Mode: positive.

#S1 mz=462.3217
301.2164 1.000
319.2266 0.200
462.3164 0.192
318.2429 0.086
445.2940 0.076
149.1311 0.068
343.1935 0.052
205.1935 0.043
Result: Ion formula C27H44NO5+; adduct and structure open. (p = 0.99). RT = 1.8 min.
Annotated peaks: 301.2164: C20H29O2+ | 318.2429: C20H32NO2+ | 319.2266: C20H31O3+ | 445.2940: C27H41O5+ loss of NH3 | 462.3164: precursor

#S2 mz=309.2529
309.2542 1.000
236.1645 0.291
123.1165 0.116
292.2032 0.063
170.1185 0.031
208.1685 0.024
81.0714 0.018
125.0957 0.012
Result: Ion C18H33N2O2+, likely [M+H]+ of C18H32N2O2; structure open. (p = 0.96). RT = 0.5 min.
Annotated peaks: 123.1165: C9H15+ | 125.0957: C8H13O+ | 208.1685: C13H22NO+ | 236.1645: C14H22NO2+ loss of C4H11N | 309.2542: precursor

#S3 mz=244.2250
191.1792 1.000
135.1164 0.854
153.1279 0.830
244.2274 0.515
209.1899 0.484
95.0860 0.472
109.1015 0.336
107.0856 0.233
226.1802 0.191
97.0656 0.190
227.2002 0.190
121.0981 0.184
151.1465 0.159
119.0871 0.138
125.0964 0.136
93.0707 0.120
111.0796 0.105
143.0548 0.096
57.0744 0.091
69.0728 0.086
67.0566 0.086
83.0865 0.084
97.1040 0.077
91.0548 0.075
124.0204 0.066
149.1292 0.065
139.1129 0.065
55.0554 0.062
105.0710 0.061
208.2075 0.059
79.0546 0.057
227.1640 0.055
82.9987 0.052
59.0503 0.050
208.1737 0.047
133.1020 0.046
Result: Ion formula C14H30NO2+; adduct and structure open. (p = 0.91). RT = 0.8 min.
Annotated peaks: 79.0546: C6H7+ | 91.0548: C7H7+ | 93.0707: C7H9+ | 95.0860: C7H11+ | 97.0656: C6H9O+ | 107.0856: C8H11+ | 109.1015: C8H13+ | 111.0796: C7H11O+ | 125.0964: C8H13O+ | 133.1020: C10H13+ | 191.1792: C14H23+ loss of 2 H2O + NH3 | 209.1899: C14H25O+ loss of H2O + NH3 | 227.2002: C14H27O2+ loss of NH3 | 244.2274: precursor

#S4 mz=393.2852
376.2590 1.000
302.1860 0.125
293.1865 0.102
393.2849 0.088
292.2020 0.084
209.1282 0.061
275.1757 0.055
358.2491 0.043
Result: Ion formula C21H37N4O3+; adduct and structure open. Likely class: Benzene and substituted derivatives. (p = 0.97). RT = 0.7 min.
Annotated peaks: 209.1282: C11H17N2O2+ | 275.1757: C16H23N2O2+ | 292.2020: C16H26N3O2+ | 293.1865: C16H25N2O3+ | 302.1860: C19H26O3+• | 358.2491: C21H32N3O2+ loss of H2O + NH3 | 376.2590: C21H34N3O3+ loss of NH3 | 393.2849: precursor

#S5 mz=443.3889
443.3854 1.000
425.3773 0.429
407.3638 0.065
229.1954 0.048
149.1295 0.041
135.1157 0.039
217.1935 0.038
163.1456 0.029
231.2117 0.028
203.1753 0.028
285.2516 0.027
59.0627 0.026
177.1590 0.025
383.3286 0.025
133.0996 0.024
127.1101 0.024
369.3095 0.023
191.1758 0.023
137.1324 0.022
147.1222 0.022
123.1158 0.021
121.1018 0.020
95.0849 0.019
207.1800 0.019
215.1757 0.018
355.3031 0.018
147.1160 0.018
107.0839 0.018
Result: Ion formula C30H51O2+; adduct and structure open. Likely class: Prenol lipids. (p = 1.00). RT = 4.7 min.
Annotated peaks: 95.0849: C7H11+ | 121.1018: C9H13+ | 123.1158: C9H15+ | 137.1324: C10H17+ | 147.1160: C11H15+ | 229.1954: C17H25+ | 231.2117: C17H27+ | 383.3286: C27H43O+ loss of C3H8O | 425.3773: C30H49O+ loss of H2O | 443.3854: precursor
Structure candidates, most likely first: Panaxadiol, CC1(C)CCCC(C)(C2CCC3(C)C2C(O)CC2C4(C)CCC(O)C(C)(C)C4CCC23C)O1 as [M+H-H2O]+: 6% | 3-epi-glochidiol, C=C(C)C1CCC2(C)CCC3(C)C(CCC4C5(C)C(O)CC(O)C(C)(C)C5CCC43C)C12 as [M+H]+: 4% | none of these: 90%

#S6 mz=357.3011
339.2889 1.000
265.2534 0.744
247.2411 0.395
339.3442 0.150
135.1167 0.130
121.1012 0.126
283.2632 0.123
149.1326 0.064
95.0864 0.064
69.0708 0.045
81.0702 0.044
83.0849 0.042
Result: Ion formula C21H41O4+; adduct and structure open. Likely class: Glycerolipids. (p = 1.00). RT = 2.8 min.
Annotated peaks: 69.0708: C5H9+ | 81.0702: C6H9+ | 83.0849: C6H11+ | 95.0864: C7H11+ | 121.1012: C9H13+ | 135.1167: C10H15+ | 149.1326: C11H17+ | 247.2411: C18H31+ | 265.2534: C18H33O+ loss of C3H8O3 | 283.2632: C18H35O2+ loss of C3H6O2 | 339.2889: C21H39O3+ loss of H2O

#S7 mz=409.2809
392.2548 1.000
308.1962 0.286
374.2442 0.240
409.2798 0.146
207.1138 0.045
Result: Ion formula probably C21H37N4O4+. (p = 0.89). RT = 0.9 min.
Annotated peaks: 207.1138: C11H15N2O2+ | 308.1962: C16H26N3O3+ | 374.2442: C21H32N3O3+ loss of H2O + NH3 | 392.2548: C21H34N3O4+ loss of NH3 | 409.2798: precursor

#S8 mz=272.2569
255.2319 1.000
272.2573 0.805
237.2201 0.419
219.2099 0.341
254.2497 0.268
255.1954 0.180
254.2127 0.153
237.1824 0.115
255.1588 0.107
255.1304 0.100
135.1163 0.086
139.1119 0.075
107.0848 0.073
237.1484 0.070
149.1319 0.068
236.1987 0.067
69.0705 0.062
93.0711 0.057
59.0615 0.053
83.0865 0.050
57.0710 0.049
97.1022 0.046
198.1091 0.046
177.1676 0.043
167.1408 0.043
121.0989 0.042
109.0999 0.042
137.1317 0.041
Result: Ion formula C16H34NO2+; adduct and structure open. (p = 1.00). RT = 2.4 min.
Annotated peaks: 69.0705: C5H9+ | 107.0848: C8H11+ | 135.1163: C10H15+ | 137.1317: C10H17+ | 139.1119: C9H15O+ | 149.1319: C11H17+ | 219.2099: C16H27+ loss of 2 H2O + NH3 | 237.2201: C16H29O+ loss of H2O + NH3 | 255.2319: C16H31O2+ loss of NH3 | 272.2573: precursor

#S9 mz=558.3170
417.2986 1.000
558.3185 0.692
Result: Ion formula C28H49NO8P+; adduct and structure open. Likely class: Glycerophospholipids. (p = 0.97). RT = 1.9 min.
Annotated peaks: 417.2986: C26H41O4+ | 558.3185: precursor

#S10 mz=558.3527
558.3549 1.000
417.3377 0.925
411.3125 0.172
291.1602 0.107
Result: lysophosphatidylethanolamine; LPE 24:4; C29H52NO7P; [M+H]+. RT = 2.4 min.
Annotated peaks: 291.1602: C17H23O4+ | 417.3377: C27H45O3+ | 558.3549: precursor

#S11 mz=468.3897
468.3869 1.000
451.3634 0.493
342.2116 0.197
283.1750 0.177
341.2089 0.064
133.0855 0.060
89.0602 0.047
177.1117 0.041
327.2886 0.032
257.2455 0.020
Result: Ion C24H54NO7+, likely [M+NH4]+ of C24H50O7; structure open. Likely class: Organooxygen compounds. (p = 0.91). RT = 1.8 min.
Annotated peaks: 283.1750: C12H27O7+ | 451.3634: C24H51O7+ loss of NH3 | 468.3869: precursor
Structure candidates for C24H50O7 [M+NH4]+, most likely first: Hexaethylene glycol monododecyl ether, CCCCCCCCCCCCOCCOCCOCCOCCOCCOCCO: 33% | CCCCCCCCCCC(C)OCCOCCOCCOCCOCCOCCO (in silico): 4% | CCCCCCCC(CCCC)OCCOCCOCCOCCOCCOCCO: 3% | none of these: 60%

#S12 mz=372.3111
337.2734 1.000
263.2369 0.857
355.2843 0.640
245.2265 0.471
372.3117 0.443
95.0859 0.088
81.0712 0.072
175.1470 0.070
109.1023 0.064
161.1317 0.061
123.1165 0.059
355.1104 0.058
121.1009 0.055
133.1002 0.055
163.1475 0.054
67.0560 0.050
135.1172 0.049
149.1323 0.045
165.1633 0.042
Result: Ion formula C21H42NO4+; adduct and structure open. Likely class: Fatty Acyls. (p = 1.00). RT = 2.2 min.
Annotated peaks: 95.0859: C7H11+ | 121.1009: C9H13+ | 123.1165: C9H15+ | 133.1002: C10H13+ | 135.1172: C10H15+ | 149.1323: C11H17+ | 161.1317: C12H17+ | 163.1475: C12H19+ | 165.1633: C12H21+ | 175.1470: C13H19+ | 245.2265: C18H29+ | 263.2369: C18H31O+ | 337.2734: C21H37O3+ loss of H2O + NH3 | 355.2843: C21H39O4+ loss of NH3 | 372.3117: precursor

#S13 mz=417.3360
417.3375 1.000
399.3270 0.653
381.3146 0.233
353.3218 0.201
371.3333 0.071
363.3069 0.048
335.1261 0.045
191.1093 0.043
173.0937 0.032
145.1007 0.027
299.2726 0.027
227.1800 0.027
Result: Ion C27H45O3+, likely [M+H]+ of C27H44O3; structure open. Likely class: Steroids and steroid derivatives. (p = 0.80). RT = 2.9 min.
Annotated peaks: 145.1007: C11H13+ | 227.1800: C17H23+ | 299.2726: C22H35+ | 353.3218: C26H41+ loss of CH2O2 + H2O | 381.3146: C27H41O+ loss of 2 H2O | 399.3270: C27H43O2+ loss of H2O | 417.3375: precursor
Structure candidates for C27H44O3 [M+H]+, most likely first: DHCEO, CC(C)CCCC(C)C1CCC2C3=CC(=O)C4(O)CC(O)CCC4(C)C3CCC21C: 6% | CC(C)CCCC(C)C1CCC2C3CC(=O)C4CC(=O)C(O)CC4(C)C3CCC12C: 6% | CC(C)CCCC(C)C1CCC2C3C(=O)C(=O)C4CC(O)CCC4(C)C3CCC12C: 6% | 2,22,25-trideoxyecdysone, CC(C)CCCC(C)C1CCC2(O)C3=CC(=O)C4CC(O)CCC4(C)C3CCC12C: 5% | none of these: 77%

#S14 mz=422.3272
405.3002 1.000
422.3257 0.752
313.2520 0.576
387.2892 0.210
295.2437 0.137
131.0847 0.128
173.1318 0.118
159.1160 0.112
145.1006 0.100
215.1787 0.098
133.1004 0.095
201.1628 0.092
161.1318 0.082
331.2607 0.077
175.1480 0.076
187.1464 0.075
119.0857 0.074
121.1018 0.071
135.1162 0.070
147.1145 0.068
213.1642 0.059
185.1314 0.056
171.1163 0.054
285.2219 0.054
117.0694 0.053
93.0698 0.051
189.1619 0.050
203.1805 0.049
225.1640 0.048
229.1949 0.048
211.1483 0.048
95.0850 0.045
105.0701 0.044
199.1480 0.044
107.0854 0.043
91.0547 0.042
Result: Ion formula C25H44NO4+; adduct and structure open. Likely class: Glycerolipids. (p = 1.00). RT = 2.3 min.
Annotated peaks: 91.0547: C7H7+ | 93.0698: C7H9+ | 95.0850: C7H11+ | 105.0701: C8H9+ | 107.0854: C8H11+ | 117.0694: C9H9+ | 119.0857: C9H11+ | 121.1018: C9H13+ | 131.0847: C10H11+ | 133.1004: C10H13+ | 135.1162: C10H15+ | 145.1006: C11H13+ | 159.1160: C12H15+ | 161.1318: C12H17+ | 171.1163: C13H15+ | 173.1318: C13H17+ | 175.1480: C13H19+ | 185.1314: C14H17+ | 199.1480: C15H19+ | 201.1628: C15H21+ | 211.1483: C16H19+ | 213.1642: C16H21+ | 215.1787: C16H23+ | 225.1640: C17H21+ | 229.1949: C17H25+ | 313.2520: C22H33O+ | 387.2892: C25H39O3+ loss of H2O + NH3 | 405.3002: C25H41O4+ loss of NH3 | 422.3257: precursor

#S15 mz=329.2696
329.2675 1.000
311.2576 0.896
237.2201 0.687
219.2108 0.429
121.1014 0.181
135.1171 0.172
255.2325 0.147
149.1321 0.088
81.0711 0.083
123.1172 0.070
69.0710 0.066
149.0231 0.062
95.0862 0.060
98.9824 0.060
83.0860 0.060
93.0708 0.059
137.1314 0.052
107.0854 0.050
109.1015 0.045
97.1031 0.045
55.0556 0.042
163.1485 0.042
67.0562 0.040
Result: Ion formula C19H37O4+; adduct and structure open. Likely class: Glycerolipids. (p = 1.00). RT = 1.9 min.
Annotated peaks: 83.0860: C6H11+ | 93.0708: C7H9+ | 95.0862: C7H11+ | 107.0854: C8H11+ | 109.1015: C8H13+ | 121.1014: C9H13+ | 123.1172: C9H15+ | 135.1171: C10H15+ | 137.1314: C10H17+ | 149.1321: C11H17+ | 163.1485: C12H19+ | 219.2108: C16H27+ | 237.2201: C16H29O+ loss of C3H8O3 | 255.2325: C16H31O2+ loss of C3H6O2 | 311.2576: C19H35O3+ loss of H2O | 329.2675: precursor

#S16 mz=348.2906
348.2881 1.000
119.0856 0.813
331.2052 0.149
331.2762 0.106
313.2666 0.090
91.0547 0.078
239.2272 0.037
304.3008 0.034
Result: Ion formula C22H38NO2+; adduct and structure open. (p = 1.00). RT = 2.0 min.
Annotated peaks: 91.0547: C7H7+ | 119.0856: C9H11+ | 304.3008: C21H38N+ loss of CO2 | 348.2881: precursor

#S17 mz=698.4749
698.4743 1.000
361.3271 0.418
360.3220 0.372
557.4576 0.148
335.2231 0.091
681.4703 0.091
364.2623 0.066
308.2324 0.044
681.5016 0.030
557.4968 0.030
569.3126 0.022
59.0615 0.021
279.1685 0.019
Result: [M+H]+ of PE 33:4, C38H68NO8P (rule-based lipid annotation). RT = 4.4 min.
Annotated peaks: 335.2231: C20H31O4+ | 557.4576: C36H61O4+ | 681.4703: C38H68NO7P+• | 698.4743: precursor

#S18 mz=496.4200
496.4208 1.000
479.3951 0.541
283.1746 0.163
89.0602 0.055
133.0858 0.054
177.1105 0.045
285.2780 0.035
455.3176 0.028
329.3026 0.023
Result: Ion C26H58NO7+, likely [M+NH4]+ of C26H54O7; structure open. Likely class: Organooxygen compounds. (p = 0.93). RT = 2.5 min.
Annotated peaks: 283.1746: C12H27O7+ | 479.3951: C26H55O7+ loss of NH3 | 496.4208: precursor
Structure candidates for C26H54O7 [M+NH4]+, most likely first: 3,6,9,12,15,18-Hexaoxadotriacontan-1-ol, CCCCCCCCCCCCCCOCCOCCOCCOCCOCCOCCO: 30% | CCCCCCCCCCCCC(C)OCCOCCOCCOCCOCCOCCO (in silico): 7% | none of these: 63%

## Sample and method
Sample origin: Mus musculus
Method: QTOF positive mode
Genotype: wild type
Treatment: adipocyte conditioned medium, BSA
Material: macrophages
Project: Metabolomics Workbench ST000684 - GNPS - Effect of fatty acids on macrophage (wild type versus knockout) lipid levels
